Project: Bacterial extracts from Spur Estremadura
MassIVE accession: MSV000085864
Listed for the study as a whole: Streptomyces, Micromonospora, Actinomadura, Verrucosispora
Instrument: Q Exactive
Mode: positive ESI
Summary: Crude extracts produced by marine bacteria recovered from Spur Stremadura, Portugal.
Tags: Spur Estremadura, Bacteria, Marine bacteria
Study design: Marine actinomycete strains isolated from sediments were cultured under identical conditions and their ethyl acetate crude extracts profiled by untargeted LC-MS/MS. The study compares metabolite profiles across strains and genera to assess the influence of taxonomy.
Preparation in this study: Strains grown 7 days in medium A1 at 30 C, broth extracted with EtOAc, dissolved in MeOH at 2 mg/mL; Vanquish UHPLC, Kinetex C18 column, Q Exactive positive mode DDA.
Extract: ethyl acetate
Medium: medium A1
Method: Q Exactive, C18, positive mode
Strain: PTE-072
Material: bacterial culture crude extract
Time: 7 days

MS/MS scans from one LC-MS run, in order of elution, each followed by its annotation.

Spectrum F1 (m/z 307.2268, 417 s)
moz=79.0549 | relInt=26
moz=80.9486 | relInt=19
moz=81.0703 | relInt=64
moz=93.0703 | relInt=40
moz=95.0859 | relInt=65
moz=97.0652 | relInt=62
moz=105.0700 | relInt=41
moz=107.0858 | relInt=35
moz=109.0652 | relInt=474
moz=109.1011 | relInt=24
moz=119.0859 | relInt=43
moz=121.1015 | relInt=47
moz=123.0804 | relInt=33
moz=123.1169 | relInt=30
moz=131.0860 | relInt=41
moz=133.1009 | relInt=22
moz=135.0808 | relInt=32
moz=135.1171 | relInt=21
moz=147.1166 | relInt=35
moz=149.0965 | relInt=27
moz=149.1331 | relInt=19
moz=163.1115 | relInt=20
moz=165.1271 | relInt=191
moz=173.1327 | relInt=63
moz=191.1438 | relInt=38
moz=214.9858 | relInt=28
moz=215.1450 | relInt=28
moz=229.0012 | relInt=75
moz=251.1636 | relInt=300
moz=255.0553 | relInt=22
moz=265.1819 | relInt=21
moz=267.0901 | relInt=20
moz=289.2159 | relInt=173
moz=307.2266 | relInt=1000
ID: The ion is C19H31O3+. Confidence 1.00.

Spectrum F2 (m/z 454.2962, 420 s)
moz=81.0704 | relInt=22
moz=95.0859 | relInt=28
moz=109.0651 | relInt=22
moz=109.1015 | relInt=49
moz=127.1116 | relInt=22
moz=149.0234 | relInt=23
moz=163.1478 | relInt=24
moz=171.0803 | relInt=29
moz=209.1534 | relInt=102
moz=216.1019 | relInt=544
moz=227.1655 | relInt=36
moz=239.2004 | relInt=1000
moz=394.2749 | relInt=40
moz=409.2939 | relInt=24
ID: Peaks explained: 239.2004 C15H27O2+, 216.1019 C13H14NO2+, 209.1534 C13H21O2+. Tentative composition C28H40NO4+. Confidence 0.83.

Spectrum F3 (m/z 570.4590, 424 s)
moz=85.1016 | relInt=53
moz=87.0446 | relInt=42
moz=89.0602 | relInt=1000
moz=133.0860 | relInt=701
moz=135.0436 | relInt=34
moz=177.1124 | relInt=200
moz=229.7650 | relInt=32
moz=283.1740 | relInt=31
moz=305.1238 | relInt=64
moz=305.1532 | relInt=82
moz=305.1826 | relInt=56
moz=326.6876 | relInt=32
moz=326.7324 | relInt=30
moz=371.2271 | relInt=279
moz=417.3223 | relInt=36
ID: Fragments: 371.2271 C16H35O9+, 177.1124 C8H17O4+, 133.0860 C6H13O3+, 89.0602 C4H9O2+. C29H64NO9+; most likely C29H60O9 as [M+NH4]+. No structure assigned. Class: Organooxygen compounds. Confidence 0.94.
Structure candidates for C29H60O9 [M+NH4]+, most likely first: 0.26 CCCCCCCCCCCC(C)OCCOCCOCCOCCOCCOCCOCCOCCO | 0.14 CCCCCCCCCCCCCOCCOCCOCCOCCOCCOCCOCCOCCO | 0.04 CCCCCCCCCCC(CC)OCCOCCOCCOCCOCCOCCOCCOCCO (in silico) | 0.03 CCCCCCC(CCCCCC)OCCOCCOCCOCCOCCOCCOCCOCCO (in silico) | 0.53 not listed

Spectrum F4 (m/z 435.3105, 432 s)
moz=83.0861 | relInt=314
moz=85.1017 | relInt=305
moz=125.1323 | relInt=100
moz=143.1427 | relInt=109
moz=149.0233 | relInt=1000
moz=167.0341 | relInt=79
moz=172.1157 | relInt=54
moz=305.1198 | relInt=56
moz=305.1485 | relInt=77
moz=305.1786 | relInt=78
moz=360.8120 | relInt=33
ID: Tentative composition C26H43O5+. This ion alone may not settle the call. Confidence 0.58.

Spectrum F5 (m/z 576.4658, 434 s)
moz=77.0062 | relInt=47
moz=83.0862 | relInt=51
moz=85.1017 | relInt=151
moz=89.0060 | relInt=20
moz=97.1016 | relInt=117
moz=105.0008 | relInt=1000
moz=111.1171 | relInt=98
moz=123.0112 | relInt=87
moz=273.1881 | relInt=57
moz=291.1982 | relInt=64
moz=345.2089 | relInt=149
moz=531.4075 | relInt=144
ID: The ion is C32H66NO5S+. Confidence 0.96.
